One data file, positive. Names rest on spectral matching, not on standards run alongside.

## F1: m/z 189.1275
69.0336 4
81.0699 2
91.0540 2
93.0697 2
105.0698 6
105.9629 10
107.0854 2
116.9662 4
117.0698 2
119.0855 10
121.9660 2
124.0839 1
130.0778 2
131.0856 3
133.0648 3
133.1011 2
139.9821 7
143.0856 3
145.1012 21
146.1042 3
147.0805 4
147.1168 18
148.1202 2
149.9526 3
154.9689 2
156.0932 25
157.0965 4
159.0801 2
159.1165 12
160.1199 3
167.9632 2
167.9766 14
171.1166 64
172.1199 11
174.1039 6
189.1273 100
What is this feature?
Fragment formulas: 171.1166 C13H15+, 147.1168 C11H15+, 145.1012 C11H13+. The ion is C13H17O+. Confidence 1.00. Retention time: 1.9 min.

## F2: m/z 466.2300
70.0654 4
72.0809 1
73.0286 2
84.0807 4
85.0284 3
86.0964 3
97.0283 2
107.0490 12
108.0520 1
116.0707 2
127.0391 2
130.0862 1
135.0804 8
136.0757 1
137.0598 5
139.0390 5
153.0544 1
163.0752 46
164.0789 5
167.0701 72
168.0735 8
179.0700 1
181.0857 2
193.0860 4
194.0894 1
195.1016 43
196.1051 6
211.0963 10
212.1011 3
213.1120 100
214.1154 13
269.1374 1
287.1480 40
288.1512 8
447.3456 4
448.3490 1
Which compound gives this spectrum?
Fragment formulas: 213.1120 C11H17O4+, 167.0701 C9H11O3+. C20H36NO11+; most likely C20H32O11 as [M+NH4]+. No structure assigned. Confidence 1.00. Retention time: 1.9 min.
Chance of each structure for C20H32O11 [M+NH4]+: COc1cc(CCCO)cc(OC)c1OC(CO)COC1OC(CO)C(O)C(O)C1O (in silico), p=14%; COc1cc(OC(CO)COC2OC(CO)C(O)C(O)C2O)c(OC)cc1CCCO, p=6%; none of these, p=80%

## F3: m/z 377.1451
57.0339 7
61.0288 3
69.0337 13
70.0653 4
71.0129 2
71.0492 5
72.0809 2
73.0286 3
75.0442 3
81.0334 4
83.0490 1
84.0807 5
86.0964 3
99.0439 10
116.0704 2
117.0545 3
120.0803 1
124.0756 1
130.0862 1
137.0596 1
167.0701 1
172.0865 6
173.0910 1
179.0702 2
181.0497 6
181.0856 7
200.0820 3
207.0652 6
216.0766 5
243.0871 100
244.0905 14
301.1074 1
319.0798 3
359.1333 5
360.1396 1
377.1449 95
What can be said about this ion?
Fragments: 216.0766 C11H10N3O2+, 172.0865 C10H10N3+, 99.0439 C5H7O2+, 71.0492 C4H7O+, 69.0337 C4H5O+, 57.0339 C3H5O+. Level 3: C17H20N4O6 | [M+H]+ | Riboflavin or isomer | Cc1cc2nc3c(O)nc(=O)nc-3n(CC(O)C(O)C(O)CO)c2cc1C. Belongs to Pteridines and derivatives. Retention time: 1.9 min.

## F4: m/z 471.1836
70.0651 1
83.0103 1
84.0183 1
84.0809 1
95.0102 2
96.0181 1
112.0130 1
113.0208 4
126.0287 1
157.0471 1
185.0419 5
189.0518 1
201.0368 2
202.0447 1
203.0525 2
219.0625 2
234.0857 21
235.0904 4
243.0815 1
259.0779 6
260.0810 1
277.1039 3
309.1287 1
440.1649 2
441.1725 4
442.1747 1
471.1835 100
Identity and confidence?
Main product ions: 441.1725 C19H30NaO10+, 277.1039 C13H18NaO5+, 259.0779 C9H16NaO7+, 201.0368 C6H10NaO6+, 185.0419 C6H10NaO5+, 113.0208 C3H6NaO3+. C20H32NaO11+; most likely C20H32O11 as [M+Na]+. No structure assigned. Likely class: Benzene and substituted derivatives. Confidence 1.00. Retention time: 1.9 min.
Chance of each structure for C20H32O11 [M+Na]+: COc1cc(CCCO)cc(OC)c1OC(CO)COC1OC(CO)C(O)C(O)C1O (in silico), p=19%; COc1cc(OC(CO)COC2OC(CO)C(O)C(O)C2O)c(OC)cc1CCCO, p=13%; none of these, p=68%

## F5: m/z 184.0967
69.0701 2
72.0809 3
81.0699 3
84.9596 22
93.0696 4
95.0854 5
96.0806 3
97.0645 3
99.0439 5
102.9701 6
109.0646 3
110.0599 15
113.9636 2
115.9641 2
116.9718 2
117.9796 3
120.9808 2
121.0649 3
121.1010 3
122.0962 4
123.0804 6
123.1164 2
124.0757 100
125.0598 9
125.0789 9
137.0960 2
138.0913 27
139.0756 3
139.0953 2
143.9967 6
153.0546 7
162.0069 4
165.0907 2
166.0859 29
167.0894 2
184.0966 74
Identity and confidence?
Main product ions: 166.0859 C9H12NO2+, 124.0757 C7H10NO+. C9H14NO3+; most likely C9H13NO3 as [M+H]+. No structure assigned. Confidence 0.88. Retention time: 1.9 min.
Chance of each structure for C9H13NO3 [M+H]+: CC1(C)OC(=O)C2C(=O)NCCC21, p=7%; O=C(O)CC12CCCN1C(=O)CC2 (in silico), p=4%; none of these, p=89%

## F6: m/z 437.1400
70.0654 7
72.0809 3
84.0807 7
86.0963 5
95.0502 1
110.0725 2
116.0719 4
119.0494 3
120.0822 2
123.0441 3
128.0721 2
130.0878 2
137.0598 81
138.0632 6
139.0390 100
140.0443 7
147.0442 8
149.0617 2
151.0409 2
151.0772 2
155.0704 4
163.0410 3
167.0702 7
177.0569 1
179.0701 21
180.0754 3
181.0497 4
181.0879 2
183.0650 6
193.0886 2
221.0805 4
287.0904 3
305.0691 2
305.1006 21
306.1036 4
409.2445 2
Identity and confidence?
Assigned ions: 139.0390 C7H7O3+, 137.0598 C8H9O2+. C21H25O10+; most likely C21H24O10 as [M+H]+. No structure assigned. Likely class: Flavonoids. Confidence 0.98. Retention time: 2.0 min.

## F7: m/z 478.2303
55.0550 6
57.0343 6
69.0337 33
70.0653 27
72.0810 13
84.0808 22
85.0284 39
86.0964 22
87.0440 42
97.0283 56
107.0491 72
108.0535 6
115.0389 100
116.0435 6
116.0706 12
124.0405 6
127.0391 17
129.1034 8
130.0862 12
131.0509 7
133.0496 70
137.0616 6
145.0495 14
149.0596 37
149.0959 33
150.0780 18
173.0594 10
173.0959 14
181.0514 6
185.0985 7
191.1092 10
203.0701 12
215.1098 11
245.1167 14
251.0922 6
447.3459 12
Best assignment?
Fragment formulas: 133.0496 C5H9O4+, 115.0389 C5H7O3+, 107.0491 C7H7O+, 97.0283 C5H5O2+. The ion is C21H36NO11+. Likely class: Fatty Acyls. Confidence 1.00. Retention time: 2.1 min.

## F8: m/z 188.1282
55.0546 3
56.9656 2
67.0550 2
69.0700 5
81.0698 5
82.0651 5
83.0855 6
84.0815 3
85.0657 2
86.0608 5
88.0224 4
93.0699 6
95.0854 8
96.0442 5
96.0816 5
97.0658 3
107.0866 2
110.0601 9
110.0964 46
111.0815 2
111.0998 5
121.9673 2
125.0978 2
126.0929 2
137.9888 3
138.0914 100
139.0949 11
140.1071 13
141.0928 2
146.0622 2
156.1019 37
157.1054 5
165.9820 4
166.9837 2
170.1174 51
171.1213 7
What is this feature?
Fragments: 170.1174 C9H16NO2+, 138.0914 C8H12NO+, 110.0964 C7H12N+. C9H18NO3+; most likely C9H17NO3 as [M+H]+. No structure assigned. Confidence 0.98. Retention time: 2.1 min.

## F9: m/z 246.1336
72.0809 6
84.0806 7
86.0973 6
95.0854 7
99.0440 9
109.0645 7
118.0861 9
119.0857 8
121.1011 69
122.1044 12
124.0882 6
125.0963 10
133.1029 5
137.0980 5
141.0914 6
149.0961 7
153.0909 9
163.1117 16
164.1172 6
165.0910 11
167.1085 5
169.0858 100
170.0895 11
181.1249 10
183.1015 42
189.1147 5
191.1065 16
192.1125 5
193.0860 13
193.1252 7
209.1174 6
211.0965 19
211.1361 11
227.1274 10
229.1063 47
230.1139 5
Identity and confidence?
Main product ions: 229.1063 C11H17O5+, 211.0965 C11H15O4+, 193.0860 C11H13O3+, 183.1015 C10H15O3+, 169.0858 C9H13O3+, 121.1011 C9H13+. C11H20NO5+; most likely C11H16O5 as [M+NH4]+. No structure assigned. Confidence 0.94. Retention time: 2.1 min.

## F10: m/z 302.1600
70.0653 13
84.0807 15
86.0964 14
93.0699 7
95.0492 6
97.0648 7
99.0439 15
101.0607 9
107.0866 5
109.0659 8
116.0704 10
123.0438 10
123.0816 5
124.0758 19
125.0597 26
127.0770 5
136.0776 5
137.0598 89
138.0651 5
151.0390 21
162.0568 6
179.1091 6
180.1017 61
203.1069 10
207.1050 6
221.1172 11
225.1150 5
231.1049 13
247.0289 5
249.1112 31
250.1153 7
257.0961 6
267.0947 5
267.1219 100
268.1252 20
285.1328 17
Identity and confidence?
Fragment formulas: 267.1219 C14H19O5+, 180.1017 C10H14NO2+, 137.0598 C8H9O2+. The ion is C14H24NO6+. Confidence 1.00. Retention time: 2.1 min.

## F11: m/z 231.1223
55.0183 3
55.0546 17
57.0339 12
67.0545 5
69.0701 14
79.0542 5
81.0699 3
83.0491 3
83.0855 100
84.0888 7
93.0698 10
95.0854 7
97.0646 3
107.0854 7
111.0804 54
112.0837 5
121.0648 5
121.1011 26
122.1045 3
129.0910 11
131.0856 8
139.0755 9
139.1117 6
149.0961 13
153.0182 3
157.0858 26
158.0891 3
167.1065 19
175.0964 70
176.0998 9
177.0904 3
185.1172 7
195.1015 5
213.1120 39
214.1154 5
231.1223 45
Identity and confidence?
Peaks explained: 175.0964 C8H15O4+, 111.0804 C7H11O+, 83.0855 C6H11+. The ion is C11H19O5+. Confidence 1.00. Retention time: 2.1 min.

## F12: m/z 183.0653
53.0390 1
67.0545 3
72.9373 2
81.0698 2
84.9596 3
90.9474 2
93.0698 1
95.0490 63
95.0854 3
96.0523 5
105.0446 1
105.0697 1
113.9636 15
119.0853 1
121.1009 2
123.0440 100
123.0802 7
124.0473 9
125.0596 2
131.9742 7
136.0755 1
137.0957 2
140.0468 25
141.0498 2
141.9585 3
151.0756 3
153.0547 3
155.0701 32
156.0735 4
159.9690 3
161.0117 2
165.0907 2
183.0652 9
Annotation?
Peaks explained: 155.0701 C8H11O3+, 123.0440 C7H7O2+, 95.0490 C6H7O+. C9H11O4+; most likely C9H10O4 as [M+H]+. No structure assigned. Confidence 0.96. Retention time: 2.1 min.
Chance of each structure for C9H10O4 [M+H]+: Syringaldehyde, COc1cc(C=O)cc(OC)c1O, p=14%; 5-hydroxy-2,4-dimethoxybenzaldehyde, COc1cc(OC)c(C=O)cc1O, p=3%; 4-hydroxy-2,5-dimethoxybenzaldehyde, COc1cc(C=O)c(OC)cc1O, p=3%; none of these, p=80%

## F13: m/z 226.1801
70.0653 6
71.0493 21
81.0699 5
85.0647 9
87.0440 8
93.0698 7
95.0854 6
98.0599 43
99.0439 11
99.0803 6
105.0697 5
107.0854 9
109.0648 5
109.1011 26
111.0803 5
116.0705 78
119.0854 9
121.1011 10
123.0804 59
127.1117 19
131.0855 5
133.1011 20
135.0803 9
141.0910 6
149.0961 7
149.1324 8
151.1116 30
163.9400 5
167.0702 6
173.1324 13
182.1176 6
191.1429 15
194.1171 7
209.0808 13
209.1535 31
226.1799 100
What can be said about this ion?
Fragments: 209.1535 C13H21O2+, 151.1116 C10H15O+, 133.1011 C10H13+, 123.0804 C8H11O+, 109.1011 C8H13+, 71.0493 C4H7O+. The ion is C13H24NO2+. Confidence 0.96. Retention time: 2.2 min.

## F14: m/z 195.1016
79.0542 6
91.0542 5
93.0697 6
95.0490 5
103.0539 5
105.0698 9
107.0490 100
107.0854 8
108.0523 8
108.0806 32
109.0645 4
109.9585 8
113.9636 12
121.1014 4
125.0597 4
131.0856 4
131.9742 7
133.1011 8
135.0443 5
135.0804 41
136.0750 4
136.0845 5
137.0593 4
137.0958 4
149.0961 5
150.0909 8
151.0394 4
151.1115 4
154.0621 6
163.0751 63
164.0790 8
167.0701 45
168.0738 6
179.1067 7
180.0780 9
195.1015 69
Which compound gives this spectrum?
Main product ions: 167.0701 C9H11O3+, 163.0751 C10H11O2+, 107.0490 C7H7O+. The ion is C11H15O3+. Confidence 1.00. Retention time: 2.2 min.

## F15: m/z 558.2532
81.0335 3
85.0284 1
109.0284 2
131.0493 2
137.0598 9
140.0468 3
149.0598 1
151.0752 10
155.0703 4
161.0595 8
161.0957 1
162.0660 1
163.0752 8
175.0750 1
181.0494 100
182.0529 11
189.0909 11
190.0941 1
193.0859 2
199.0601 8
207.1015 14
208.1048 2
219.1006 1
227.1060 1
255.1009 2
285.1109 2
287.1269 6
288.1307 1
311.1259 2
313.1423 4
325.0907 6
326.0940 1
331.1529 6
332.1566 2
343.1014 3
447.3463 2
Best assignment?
Fragments: 207.1015 C12H15O3+, 189.0909 C12H13O2+, 181.0494 C9H9O4+, 151.0752 C9H11O2+. C26H40NO12+; most likely C26H36O12 as [M+NH4]+. No structure assigned. Confidence 0.96. Retention time: 2.2 min.

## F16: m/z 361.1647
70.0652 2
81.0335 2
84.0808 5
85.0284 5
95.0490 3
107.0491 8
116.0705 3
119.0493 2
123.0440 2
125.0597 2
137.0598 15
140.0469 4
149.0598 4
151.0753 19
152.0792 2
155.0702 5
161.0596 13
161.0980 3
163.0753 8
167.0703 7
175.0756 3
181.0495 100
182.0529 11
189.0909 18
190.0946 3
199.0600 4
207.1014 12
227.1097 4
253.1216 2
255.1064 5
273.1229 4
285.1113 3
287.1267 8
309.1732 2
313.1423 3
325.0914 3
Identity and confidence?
Fragments: 181.0495 C9H9O4+, 151.0753 C9H11O2+. C20H25O6+; most likely C20H24O6 as [M+H]+. No structure assigned. Confidence 0.95. Retention time: 2.2 min.

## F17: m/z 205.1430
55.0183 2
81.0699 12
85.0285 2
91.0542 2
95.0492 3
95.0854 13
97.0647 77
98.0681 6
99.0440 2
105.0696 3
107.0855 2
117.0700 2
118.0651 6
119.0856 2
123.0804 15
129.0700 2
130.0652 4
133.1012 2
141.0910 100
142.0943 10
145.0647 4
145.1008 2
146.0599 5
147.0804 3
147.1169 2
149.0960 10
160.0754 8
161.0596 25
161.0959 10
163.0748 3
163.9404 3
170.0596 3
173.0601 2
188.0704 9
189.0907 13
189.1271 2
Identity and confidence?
Fragment formulas: 141.0910 C8H13O2+, 97.0647 C6H9O+. C10H21O4+; most likely C10H20O4 as [M+H]+. No structure assigned. Confidence 0.94. Retention time: 2.2 min.

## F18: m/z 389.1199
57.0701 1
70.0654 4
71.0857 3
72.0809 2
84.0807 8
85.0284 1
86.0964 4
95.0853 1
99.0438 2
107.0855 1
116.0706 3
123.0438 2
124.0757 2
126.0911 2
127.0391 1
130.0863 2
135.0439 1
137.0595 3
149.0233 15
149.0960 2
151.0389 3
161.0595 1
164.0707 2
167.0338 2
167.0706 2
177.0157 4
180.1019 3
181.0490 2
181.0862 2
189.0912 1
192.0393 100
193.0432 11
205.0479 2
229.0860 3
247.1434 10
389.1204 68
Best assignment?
Fragments: 177.0157 C7H6NaO4+, 149.0233 C8H5O3+. C18H22NaO8+; most likely C18H22O8 as [M+Na]+. No structure assigned. Confidence 0.92. Retention time: 2.3 min.

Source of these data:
Organism: Homo sapiens
Acquired on: Q Exactive
Preparation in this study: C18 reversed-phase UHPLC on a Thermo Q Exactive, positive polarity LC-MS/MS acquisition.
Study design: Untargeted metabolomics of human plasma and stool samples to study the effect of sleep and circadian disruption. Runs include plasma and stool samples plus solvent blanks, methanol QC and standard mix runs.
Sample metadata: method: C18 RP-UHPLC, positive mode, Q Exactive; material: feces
Data set: ONR HumanStudy
